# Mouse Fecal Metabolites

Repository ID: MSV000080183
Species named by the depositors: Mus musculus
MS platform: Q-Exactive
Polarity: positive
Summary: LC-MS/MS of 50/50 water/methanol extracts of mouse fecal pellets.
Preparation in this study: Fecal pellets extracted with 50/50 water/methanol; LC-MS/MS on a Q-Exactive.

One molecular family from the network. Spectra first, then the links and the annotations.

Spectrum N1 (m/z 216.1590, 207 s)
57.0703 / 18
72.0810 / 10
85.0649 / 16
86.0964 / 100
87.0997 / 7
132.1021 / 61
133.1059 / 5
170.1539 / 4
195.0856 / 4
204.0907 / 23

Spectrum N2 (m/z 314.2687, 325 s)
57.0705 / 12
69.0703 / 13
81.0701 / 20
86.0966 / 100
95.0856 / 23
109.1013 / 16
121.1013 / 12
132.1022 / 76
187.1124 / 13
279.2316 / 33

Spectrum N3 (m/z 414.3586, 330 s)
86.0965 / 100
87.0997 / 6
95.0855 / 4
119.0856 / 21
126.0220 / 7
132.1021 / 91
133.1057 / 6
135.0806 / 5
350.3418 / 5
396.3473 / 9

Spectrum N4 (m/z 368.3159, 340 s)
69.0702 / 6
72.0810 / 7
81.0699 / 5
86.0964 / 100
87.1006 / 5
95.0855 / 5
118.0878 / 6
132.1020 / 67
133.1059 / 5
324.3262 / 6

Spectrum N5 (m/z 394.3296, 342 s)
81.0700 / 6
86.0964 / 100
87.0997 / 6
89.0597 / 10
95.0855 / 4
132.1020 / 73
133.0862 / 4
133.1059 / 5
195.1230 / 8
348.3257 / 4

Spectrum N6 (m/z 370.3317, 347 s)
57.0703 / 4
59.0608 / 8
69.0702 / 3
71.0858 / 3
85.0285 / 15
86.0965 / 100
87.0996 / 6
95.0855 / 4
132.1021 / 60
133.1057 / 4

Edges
N6 vs N4: delta m/z 2.0158, +H2
N5 vs N4: delta m/z 26.0136, +C2H2
N3 vs N4: delta m/z 46.0427, +C2H6O
N4 vs N1: delta m/z 152.1569, +C11H20
N4 vs N2: delta m/z 54.0472, +C4H6

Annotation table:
N4: [M+H]+ of FA 16:1 amide of leucine, C22H41NO3.
N6: Main product ions: 132.1021 C6H14NO2+, 95.0855 C7H11+, 86.0965 C5H12N+, 85.0285 C4H5O2+. C22H44NO3+; most likely C22H43NO3 as [M+H]+. No structure assigned. Likely class: Carboxylic acids and derivatives. Confidence 0.98.
N5: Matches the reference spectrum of FA 18:2 amide of leucine: C24H43NO3, ion [M+H]+.
N3: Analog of 3-hydroxyhexadecanoyl leucine (CCCCCCCCCCCCCC(O)CC(=O)NC(CC(C)C)C(=O)O); mass difference +28.0313, +C2H4. 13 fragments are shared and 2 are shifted. Likely C24H47NO4, observed as [M+H]+. Likely change: C2H4 more (chain two carbons longer, or two methyls). The scaffold is a hypothesis.
N1: C11H22NO3+; most likely C11H21NO3 as [M+H]+. No structure assigned. Confidence 1.00.
N2: Fragments: 279.2316 C18H31O2+, 109.1013 C8H13+, 95.0856 C7H11+, 81.0701 C6H9+. Ion formula C18H36NO3+; adduct and structure open. Confidence 1.00.
